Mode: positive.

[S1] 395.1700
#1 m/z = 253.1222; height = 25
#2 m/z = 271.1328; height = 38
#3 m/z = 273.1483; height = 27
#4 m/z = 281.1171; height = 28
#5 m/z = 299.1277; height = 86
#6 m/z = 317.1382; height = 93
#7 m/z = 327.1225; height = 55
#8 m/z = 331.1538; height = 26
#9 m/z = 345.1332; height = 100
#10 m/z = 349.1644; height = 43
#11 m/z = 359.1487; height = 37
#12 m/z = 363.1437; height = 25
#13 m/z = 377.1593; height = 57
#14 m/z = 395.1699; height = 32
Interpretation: Ion formula C20H27O8+; adduct and structure open. Estimated probability 1.00. It comes off at 281 s.
Peak assignments: m/z 395.1699 precursor; m/z 377.1593 C20H25O7+; m/z 359.1487 C20H23O6+; m/z 349.1644 C19H25O6+; m/z 331.1538 C19H23O5+; m/z 327.1225 C19H19O5+; m/z 299.1277 C18H19O4+; m/z 281.1171 C18H17O3+; m/z 273.1483 C17H21O3+; m/z 271.1328 C17H19O3+; m/z 253.1222 C17H17O2+

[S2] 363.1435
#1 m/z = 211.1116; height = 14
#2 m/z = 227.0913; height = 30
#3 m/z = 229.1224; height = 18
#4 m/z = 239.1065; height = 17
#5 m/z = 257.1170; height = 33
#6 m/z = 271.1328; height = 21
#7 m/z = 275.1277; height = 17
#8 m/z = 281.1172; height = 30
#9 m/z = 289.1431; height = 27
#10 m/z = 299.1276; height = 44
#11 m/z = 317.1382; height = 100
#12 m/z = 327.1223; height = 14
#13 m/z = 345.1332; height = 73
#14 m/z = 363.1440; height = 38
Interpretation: Ion formula C19H23O7+; adduct and structure open. Estimated probability 1.00. It comes off at 283 s.
Peak assignments: m/z 327.1223 C19H19O5+; m/z 299.1276 C18H19O4+; m/z 289.1431 C17H21O4+; m/z 281.1172 C18H17O3+; m/z 275.1277 C16H19O4+; m/z 271.1328 C17H19O3+; m/z 257.1170 C16H17O3+; m/z 239.1065 C16H15O2+; m/z 229.1224 C15H17O2+; m/z 227.0913 C11H15O5+; m/z 211.1116 C15H15O+

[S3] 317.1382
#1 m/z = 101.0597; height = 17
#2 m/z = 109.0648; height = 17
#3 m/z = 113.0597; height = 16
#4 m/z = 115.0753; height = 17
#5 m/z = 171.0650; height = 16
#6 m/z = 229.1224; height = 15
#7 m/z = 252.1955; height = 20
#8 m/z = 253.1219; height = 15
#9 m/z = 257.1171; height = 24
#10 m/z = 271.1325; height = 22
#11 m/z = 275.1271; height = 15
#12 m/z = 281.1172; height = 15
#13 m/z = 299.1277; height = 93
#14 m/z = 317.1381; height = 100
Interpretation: Ion formula C18H21O5+; adduct and structure open. Estimated probability 1.00. It comes off at 284 s.
Peak assignments: m/z 299.1277 C18H19O4+; m/z 281.1172 C18H17O3+; m/z 275.1271 C16H19O4+; m/z 271.1325 C17H19O3+; m/z 257.1171 C16H17O3+; m/z 253.1219 C17H17O2+; m/z 229.1224 C15H17O2+; m/z 171.0650 C8H11O4+; m/z 115.0753 C6H11O2+; m/z 113.0597 C6H9O2+; m/z 109.0648 C7H9O+; m/z 101.0597 C5H9O2+

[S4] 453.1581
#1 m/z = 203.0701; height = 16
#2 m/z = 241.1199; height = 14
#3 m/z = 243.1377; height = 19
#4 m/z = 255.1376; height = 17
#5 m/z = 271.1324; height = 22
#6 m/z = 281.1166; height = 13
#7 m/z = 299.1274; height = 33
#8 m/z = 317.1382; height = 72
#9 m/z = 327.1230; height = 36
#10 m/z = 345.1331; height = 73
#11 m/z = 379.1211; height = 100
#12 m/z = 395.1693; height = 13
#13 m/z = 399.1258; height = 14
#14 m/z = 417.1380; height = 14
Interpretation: C22H29O8S+; most likely C22H28O8S as [M+H]+. No structure assigned. Estimated probability 0.94. It comes off at 285 s.
Peak assignments: m/z 417.1380 C22H25O6S+; m/z 399.1258 C22H23O5S+; m/z 395.1693 C20H27O8+; m/z 379.1211 C19H23O6S+; m/z 327.1230 C19H19O5+; m/z 299.1274 C18H19O4+; m/z 281.1166 C18H17O3+; m/z 271.1324 C17H19O3+; m/z 255.1376 C17H19O2+; m/z 243.1377 C16H19O2+; m/z 203.0701 C12H11O3+

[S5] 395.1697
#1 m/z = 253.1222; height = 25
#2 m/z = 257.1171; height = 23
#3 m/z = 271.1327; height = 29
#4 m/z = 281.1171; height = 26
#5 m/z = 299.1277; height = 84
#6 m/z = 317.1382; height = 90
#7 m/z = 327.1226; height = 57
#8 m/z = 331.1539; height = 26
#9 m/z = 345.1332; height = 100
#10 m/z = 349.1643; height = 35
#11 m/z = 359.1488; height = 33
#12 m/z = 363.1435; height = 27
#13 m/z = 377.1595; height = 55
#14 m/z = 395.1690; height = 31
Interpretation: C20H27O8+; most likely C20H26O8 as [M+H]+. No structure assigned. Estimated probability 0.99. It comes off at 287 s.
Peak assignments: m/z 395.1690 precursor; m/z 377.1595 C20H25O7+; m/z 359.1488 C20H23O6+; m/z 349.1643 C19H25O6+; m/z 331.1539 C19H23O5+; m/z 327.1226 C19H19O5+; m/z 299.1277 C18H19O4+; m/z 281.1171 C18H17O3+; m/z 271.1327 C17H19O3+; m/z 257.1171 C16H17O3+; m/z 253.1222 C17H17O2+

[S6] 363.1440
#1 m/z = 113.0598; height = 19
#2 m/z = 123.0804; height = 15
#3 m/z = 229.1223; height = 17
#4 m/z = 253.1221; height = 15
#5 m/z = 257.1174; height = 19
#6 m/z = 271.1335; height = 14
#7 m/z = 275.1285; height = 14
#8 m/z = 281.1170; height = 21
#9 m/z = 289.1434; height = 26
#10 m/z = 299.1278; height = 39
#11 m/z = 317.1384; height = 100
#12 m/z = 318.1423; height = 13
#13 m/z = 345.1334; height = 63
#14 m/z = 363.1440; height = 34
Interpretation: C19H23O7+; most likely C19H22O7 as [M+H]+. No structure assigned. Estimated probability 0.98. It comes off at 290 s.
Peak assignments: m/z 299.1278 C18H19O4+; m/z 289.1434 C17H21O4+; m/z 281.1170 C18H17O3+; m/z 275.1285 C16H19O4+; m/z 271.1335 C17H19O3+; m/z 257.1174 C16H17O3+; m/z 253.1221 C17H17O2+; m/z 229.1223 C15H17O2+; m/z 123.0804 C8H11O+; m/z 113.0598 C6H9O2+

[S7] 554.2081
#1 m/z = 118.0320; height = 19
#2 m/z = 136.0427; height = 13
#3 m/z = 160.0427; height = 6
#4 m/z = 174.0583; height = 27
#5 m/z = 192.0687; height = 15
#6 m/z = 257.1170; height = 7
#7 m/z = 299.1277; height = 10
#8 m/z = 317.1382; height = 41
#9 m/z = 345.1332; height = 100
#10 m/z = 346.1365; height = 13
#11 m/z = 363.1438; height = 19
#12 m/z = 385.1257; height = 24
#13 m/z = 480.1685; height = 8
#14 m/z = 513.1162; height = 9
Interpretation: C26H36NO10S+; most likely C26H35NO10S as [M+H]+. No structure assigned. Estimated probability 0.93. It comes off at 291 s.
Peak assignments: m/z 480.1685 C23H30NO8S+; m/z 299.1277 C18H19O4+; m/z 257.1170 C16H17O3+; m/z 192.0687 C7H14NO3S+; m/z 174.0583 C7H12NO2S+; m/z 160.0427 C6H10NO2S+; m/z 136.0427 C4H10NO2S+; m/z 118.0320 C4H8NOS+

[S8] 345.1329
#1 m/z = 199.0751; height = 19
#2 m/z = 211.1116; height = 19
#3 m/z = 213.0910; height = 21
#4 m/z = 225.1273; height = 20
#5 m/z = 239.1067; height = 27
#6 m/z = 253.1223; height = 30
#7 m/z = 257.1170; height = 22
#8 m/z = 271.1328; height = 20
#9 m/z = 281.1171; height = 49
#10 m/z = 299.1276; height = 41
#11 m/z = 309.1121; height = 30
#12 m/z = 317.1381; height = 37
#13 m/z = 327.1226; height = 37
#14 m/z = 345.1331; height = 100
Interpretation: Ion formula C19H21O6+; adduct and structure open. Estimated probability 1.00. It comes off at 291 s.
Peak assignments: m/z 327.1226 C19H19O5+; m/z 309.1121 C19H17O4+; m/z 299.1276 C18H19O4+; m/z 281.1171 C18H17O3+; m/z 271.1328 C17H19O3+; m/z 257.1170 C16H17O3+; m/z 253.1223 C17H17O2+; m/z 239.1067 C16H15O2+; m/z 225.1273 C16H17O+; m/z 213.0910 C14H13O2+; m/z 211.1116 C15H15O+; m/z 199.0751 C13H11O2+

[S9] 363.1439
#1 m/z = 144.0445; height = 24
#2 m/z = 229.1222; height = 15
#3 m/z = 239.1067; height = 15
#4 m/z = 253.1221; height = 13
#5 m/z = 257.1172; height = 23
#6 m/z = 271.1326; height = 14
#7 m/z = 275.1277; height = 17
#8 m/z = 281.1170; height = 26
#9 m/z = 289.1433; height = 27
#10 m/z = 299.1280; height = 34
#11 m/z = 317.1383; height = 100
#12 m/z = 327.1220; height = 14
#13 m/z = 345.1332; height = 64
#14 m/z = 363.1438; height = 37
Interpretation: Ion formula C19H23O7+; adduct and structure open. Estimated probability 1.00. It comes off at 296 s.
Peak assignments: m/z 327.1220 C19H19O5+; m/z 299.1280 C18H19O4+; m/z 289.1433 C17H21O4+; m/z 281.1170 C18H17O3+; m/z 275.1277 C16H19O4+; m/z 271.1326 C17H19O3+; m/z 257.1172 C16H17O3+; m/z 253.1221 C17H17O2+; m/z 239.1067 C16H15O2+; m/z 229.1222 C15H17O2+

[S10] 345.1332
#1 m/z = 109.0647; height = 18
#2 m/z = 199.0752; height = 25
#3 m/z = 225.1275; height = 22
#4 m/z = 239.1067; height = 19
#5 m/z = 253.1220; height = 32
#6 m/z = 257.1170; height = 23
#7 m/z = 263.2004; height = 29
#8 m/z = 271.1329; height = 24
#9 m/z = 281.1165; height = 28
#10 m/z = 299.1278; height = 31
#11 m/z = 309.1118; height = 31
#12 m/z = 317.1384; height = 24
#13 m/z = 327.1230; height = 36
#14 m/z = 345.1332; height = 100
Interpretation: Ion formula C19H21O6+; adduct and structure open. Estimated probability 1.00. It comes off at 296 s.
Peak assignments: m/z 327.1230 C19H19O5+; m/z 309.1118 C19H17O4+; m/z 299.1278 C18H19O4+; m/z 281.1165 C18H17O3+; m/z 271.1329 C17H19O3+; m/z 257.1170 C16H17O3+; m/z 253.1220 C17H17O2+; m/z 239.1067 C16H15O2+; m/z 225.1275 C16H17O+; m/z 199.0752 C13H11O2+; m/z 109.0647 C7H9O+

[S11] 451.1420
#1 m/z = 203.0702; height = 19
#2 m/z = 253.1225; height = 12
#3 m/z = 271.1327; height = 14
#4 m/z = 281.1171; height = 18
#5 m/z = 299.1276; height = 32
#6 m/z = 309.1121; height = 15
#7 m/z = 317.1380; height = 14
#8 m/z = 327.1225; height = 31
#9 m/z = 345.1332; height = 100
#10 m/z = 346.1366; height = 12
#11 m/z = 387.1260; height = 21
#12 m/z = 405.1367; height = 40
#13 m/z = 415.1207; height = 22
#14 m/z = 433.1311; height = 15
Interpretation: C22H27O8S+; most likely C22H26O8S as [M+H]+. No structure assigned. Estimated probability 0.94. It comes off at 297 s.
Peak assignments: m/z 433.1311 C22H25O7S+; m/z 415.1207 C22H23O6S+; m/z 405.1367 C21H25O6S+; m/z 387.1260 C21H23O5S+; m/z 327.1225 C19H19O5+; m/z 309.1121 C19H17O4+; m/z 299.1276 C18H19O4+; m/z 281.1171 C18H17O3+; m/z 271.1327 C17H19O3+; m/z 253.1225 C17H17O2+; m/z 203.0702 C12H11O3+

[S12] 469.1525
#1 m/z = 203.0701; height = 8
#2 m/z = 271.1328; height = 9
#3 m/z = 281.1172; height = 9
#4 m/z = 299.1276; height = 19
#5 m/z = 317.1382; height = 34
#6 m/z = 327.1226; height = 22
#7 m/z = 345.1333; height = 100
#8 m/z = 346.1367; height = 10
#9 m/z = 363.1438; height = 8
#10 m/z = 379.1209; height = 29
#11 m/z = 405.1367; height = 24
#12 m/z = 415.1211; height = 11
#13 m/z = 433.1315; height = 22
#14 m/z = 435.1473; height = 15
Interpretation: Ion formula C22H29O9S+; adduct and structure open. Another ion of the same compound would help confirm this. Estimated probability 0.94. It comes off at 299 s.
Peak assignments: m/z 433.1315 C22H25O7S+; m/z 415.1211 C22H23O6S+; m/z 405.1367 C21H25O6S+; m/z 379.1209 C19H23O6S+; m/z 327.1226 C19H19O5+; m/z 299.1276 C18H19O4+; m/z 281.1172 C18H17O3+; m/z 271.1328 C17H19O3+; m/z 203.0701 C12H11O3+

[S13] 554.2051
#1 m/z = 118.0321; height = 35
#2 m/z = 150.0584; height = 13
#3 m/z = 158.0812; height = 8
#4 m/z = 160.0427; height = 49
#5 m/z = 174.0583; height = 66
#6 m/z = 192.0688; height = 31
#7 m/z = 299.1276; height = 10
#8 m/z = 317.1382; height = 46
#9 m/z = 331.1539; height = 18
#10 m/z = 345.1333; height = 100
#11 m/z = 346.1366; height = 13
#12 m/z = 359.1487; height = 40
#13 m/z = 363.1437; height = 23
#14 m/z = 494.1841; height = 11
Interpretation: C26H36NO10S+; most likely C26H35NO10S as [M+H]+. No structure assigned. Estimated probability 0.94. It comes off at 299 s.
Peak assignments: m/z 494.1841 C24H32NO8S+; m/z 359.1487 C20H23O6+; m/z 331.1539 C19H23O5+; m/z 299.1276 C18H19O4+; m/z 192.0688 C7H14NO3S+; m/z 174.0583 C7H12NO2S+; m/z 160.0427 C6H10NO2S+; m/z 158.0812 C7H12NO3+; m/z 150.0584 C5H12NO2S+; m/z 118.0321 C4H8NOS+

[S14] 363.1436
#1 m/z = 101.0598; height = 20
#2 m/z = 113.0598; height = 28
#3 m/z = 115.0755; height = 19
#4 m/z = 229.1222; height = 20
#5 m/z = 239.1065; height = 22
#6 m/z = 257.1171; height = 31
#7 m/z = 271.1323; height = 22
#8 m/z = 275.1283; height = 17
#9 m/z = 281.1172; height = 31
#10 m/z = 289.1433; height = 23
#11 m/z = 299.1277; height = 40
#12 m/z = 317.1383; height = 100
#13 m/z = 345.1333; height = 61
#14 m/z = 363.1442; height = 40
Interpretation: Precursor ion composition C19H23O7+; no structure assigned. It comes off at 303 s.
Peak assignments: m/z 299.1277 C18H19O4+; m/z 289.1433 C17H21O4+; m/z 281.1172 C18H17O3+; m/z 275.1283 C16H19O4+; m/z 271.1323 C17H19O3+; m/z 257.1171 C16H17O3+; m/z 239.1065 C16H15O2+; m/z 229.1222 C15H17O2+; m/z 115.0755 C6H11O2+; m/z 113.0598 C6H9O2+; m/z 101.0598 C5H9O2+

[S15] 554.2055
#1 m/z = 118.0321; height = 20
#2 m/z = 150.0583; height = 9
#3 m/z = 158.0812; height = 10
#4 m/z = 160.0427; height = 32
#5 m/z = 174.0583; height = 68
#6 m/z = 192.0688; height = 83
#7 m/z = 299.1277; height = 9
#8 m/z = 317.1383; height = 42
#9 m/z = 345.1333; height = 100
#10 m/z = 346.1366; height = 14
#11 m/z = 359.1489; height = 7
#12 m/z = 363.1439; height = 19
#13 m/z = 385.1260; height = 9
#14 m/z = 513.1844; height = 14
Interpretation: C26H36NO10S+; most likely C26H35NO10S as [M+H]+. No structure assigned. Estimated probability 0.93. It comes off at 304 s.
Peak assignments: m/z 359.1489 C20H23O6+; m/z 299.1277 C18H19O4+; m/z 192.0688 C7H14NO3S+; m/z 174.0583 C7H12NO2S+; m/z 160.0427 C6H10NO2S+; m/z 158.0812 C7H12NO3+; m/z 150.0583 C5H12NO2S+; m/z 118.0321 C4H8NOS+

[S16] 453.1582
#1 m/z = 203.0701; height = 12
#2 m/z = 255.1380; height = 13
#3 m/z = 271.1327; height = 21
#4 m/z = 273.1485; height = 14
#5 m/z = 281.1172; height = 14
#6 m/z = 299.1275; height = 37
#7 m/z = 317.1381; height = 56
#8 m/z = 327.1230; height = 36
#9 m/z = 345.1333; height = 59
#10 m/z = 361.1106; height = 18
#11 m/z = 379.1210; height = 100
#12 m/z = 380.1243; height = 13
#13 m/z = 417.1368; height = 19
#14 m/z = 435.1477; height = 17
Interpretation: C22H29O8S+; most likely C22H28O8S as [M+H]+. No structure assigned. Estimated probability 0.95. It comes off at 306 s.
Peak assignments: m/z 435.1477 C22H27O7S+; m/z 417.1368 C22H25O6S+; m/z 379.1210 C19H23O6S+; m/z 361.1106 C19H21O5S+; m/z 327.1230 C19H19O5+; m/z 299.1275 C18H19O4+; m/z 281.1172 C18H17O3+; m/z 273.1485 C17H21O3+; m/z 271.1327 C17H19O3+; m/z 255.1380 C17H19O2+; m/z 203.0701 C12H11O3+

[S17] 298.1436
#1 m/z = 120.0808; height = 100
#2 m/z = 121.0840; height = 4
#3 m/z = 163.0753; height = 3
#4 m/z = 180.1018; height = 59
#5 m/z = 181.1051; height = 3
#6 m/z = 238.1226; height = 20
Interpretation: Ion formula C18H20NO3+; adduct and structure open. Estimated probability 1.00. It comes off at 342 s.
Peak assignments: m/z 238.1226 C16H16NO+; m/z 180.1018 C10H14NO2+; m/z 120.0808 C8H10N+

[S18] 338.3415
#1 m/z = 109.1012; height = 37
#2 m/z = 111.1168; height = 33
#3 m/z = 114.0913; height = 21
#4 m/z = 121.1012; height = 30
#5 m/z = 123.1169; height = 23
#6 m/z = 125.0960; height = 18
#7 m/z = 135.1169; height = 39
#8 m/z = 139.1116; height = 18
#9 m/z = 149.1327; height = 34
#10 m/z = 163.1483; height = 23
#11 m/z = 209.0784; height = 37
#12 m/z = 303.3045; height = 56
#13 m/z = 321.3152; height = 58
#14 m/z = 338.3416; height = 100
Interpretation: C22H43NO, [M+H]+: FA 22:1 amide or an isomer (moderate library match). It comes off at 496 s.
Peak assignments: m/z 338.3416 precursor; m/z 321.3152 C22H41O+; m/z 303.3045 C22H39+; m/z 163.1483 C12H19+; m/z 149.1327 C11H17+; m/z 139.1116 C9H15O+; m/z 135.1169 C10H15+; m/z 125.0960 C8H13O+; m/z 123.1169 C9H15+; m/z 121.1012 C9H13+; m/z 114.0913 C6H12NO+; m/z 111.1168 C8H15+; m/z 109.1012 C8H13+

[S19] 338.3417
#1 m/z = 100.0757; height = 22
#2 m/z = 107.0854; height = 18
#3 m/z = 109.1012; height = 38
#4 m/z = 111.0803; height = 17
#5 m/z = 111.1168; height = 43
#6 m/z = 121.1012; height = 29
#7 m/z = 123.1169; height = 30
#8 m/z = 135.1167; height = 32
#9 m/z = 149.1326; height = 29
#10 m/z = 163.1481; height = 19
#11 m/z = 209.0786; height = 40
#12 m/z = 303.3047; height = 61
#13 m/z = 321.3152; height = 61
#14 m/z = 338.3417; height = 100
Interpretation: [M+H]+ of C22H43NO. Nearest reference: FA 22:1 amide; the fit is partial. It comes off at 501 s.
Peak assignments: m/z 338.3417 precursor; m/z 321.3152 C22H41O+; m/z 303.3047 C22H39+; m/z 163.1481 C12H19+; m/z 149.1326 C11H17+; m/z 135.1167 C10H15+; m/z 123.1169 C9H15+; m/z 121.1012 C9H13+; m/z 111.1168 C8H15+; m/z 109.1012 C8H13+

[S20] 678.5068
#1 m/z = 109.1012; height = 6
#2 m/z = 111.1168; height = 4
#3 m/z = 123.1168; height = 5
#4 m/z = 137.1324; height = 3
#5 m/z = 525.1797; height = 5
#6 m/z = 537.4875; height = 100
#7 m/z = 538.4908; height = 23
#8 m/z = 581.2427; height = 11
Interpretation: phosphatidylethanolamine; PE 31:0; C36H72NO8P; [M+H]+. It comes off at 503 s.
Peak assignments: m/z 537.4875 C34H65O4+; m/z 123.1168 C9H15+; m/z 111.1168 C8H15+; m/z 109.1012 C8H13+

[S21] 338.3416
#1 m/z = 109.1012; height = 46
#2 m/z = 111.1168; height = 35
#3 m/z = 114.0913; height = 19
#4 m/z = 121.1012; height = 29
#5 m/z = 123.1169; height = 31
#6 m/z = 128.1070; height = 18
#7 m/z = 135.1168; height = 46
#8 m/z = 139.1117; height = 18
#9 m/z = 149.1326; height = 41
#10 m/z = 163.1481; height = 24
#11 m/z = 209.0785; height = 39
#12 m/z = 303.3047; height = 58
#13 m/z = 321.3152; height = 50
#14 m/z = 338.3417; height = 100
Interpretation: [M+H]+ of C22H43NO. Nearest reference: FA 22:1 amide; the fit is partial. It comes off at 507 s.
Peak assignments: m/z 338.3417 precursor; m/z 321.3152 C22H41O+; m/z 303.3047 C22H39+; m/z 163.1481 C12H19+; m/z 149.1326 C11H17+; m/z 139.1117 C9H15O+; m/z 135.1168 C10H15+; m/z 128.1070 C7H14NO+; m/z 123.1169 C9H15+; m/z 121.1012 C9H13+; m/z 114.0913 C6H12NO+; m/z 111.1168 C8H15+; m/z 109.1012 C8H13+

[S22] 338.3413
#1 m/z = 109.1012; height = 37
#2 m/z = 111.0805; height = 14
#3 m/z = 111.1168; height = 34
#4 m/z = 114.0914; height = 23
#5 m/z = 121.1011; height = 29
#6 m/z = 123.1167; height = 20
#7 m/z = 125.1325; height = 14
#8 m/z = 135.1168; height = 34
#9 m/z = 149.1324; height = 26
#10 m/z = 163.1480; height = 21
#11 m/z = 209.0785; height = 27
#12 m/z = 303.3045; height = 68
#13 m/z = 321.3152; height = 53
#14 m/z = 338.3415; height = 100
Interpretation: Tentative: FA 22:1 amide (C22H43NO, [M+H]+). It comes off at 512 s.
Peak assignments: m/z 338.3415 precursor; m/z 321.3152 C22H41O+; m/z 303.3045 C22H39+; m/z 163.1480 C12H19+; m/z 149.1324 C11H17+; m/z 135.1168 C10H15+; m/z 125.1325 C9H17+; m/z 123.1167 C9H15+; m/z 121.1011 C9H13+; m/z 114.0914 C6H12NO+; m/z 111.1168 C8H15+; m/z 109.1012 C8H13+

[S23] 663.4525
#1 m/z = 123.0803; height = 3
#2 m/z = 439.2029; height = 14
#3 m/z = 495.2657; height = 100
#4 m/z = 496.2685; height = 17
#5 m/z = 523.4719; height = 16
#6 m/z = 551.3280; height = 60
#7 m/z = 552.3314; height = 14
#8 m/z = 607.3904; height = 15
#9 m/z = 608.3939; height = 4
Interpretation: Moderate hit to Tris(2,4-di-tert-butylphenyl)phosphate, CC(C)(C)c1ccc(OP(=O)(Oc2ccc(C(C)(C)C)cc2C(C)(C)C)Oc2ccc(C(C)(C)C)cc2C(C)(C)C)c(C(C)(C)C)c1; C42H63O4P as [M+H]+. The formula is firmer than the structure. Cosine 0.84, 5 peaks. It comes off at 513 s.
Peak assignments: m/z 607.3904 C38H56O4P+; m/z 551.3280 C34H48O4P+; m/z 495.2657 C30H40O4P+; m/z 439.2029 C26H32O4P+

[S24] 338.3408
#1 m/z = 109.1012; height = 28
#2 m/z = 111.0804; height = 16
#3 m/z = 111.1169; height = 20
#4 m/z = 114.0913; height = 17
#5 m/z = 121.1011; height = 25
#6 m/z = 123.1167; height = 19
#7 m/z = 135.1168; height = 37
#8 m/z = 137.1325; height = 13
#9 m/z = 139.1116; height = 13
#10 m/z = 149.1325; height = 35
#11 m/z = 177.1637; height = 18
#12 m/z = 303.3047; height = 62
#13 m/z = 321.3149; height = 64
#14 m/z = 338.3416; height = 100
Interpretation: [M+H]+ of C22H43NO. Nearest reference: FA 22:1 amide; the fit is partial. It comes off at 537 s.
Peak assignments: m/z 338.3416 precursor; m/z 321.3149 C22H41O+; m/z 303.3047 C22H39+; m/z 177.1637 C13H21+; m/z 149.1325 C11H17+; m/z 139.1116 C9H15O+; m/z 137.1325 C10H17+; m/z 135.1168 C10H15+; m/z 123.1167 C9H15+; m/z 121.1011 C9H13+; m/z 114.0913 C6H12NO+; m/z 111.1169 C8H15+; m/z 109.1012 C8H13+

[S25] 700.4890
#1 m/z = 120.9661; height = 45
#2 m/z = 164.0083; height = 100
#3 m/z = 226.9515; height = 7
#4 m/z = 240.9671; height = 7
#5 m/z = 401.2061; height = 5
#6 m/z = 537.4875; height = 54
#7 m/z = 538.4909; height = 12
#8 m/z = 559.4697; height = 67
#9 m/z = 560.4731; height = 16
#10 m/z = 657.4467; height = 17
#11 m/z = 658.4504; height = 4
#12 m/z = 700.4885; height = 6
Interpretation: C36H72NNaO8P+; most likely C36H72NO8P as [M+Na]+. No structure assigned. Estimated probability 0.98. It comes off at 647 s.
Peak assignments: m/z 700.4885 precursor; m/z 657.4467 C34H67NaO8P+; m/z 559.4697 C34H64NaO4+; m/z 401.2061 C18H35NaO6P+; m/z 164.0083 C2H8NNaO4P+

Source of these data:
Source: Streptomyces sp.
Acquired on: Q Exactive
Time: 14 days
Material: culture extract
Medium: ISP-2 agar
Extract: methanol
Method: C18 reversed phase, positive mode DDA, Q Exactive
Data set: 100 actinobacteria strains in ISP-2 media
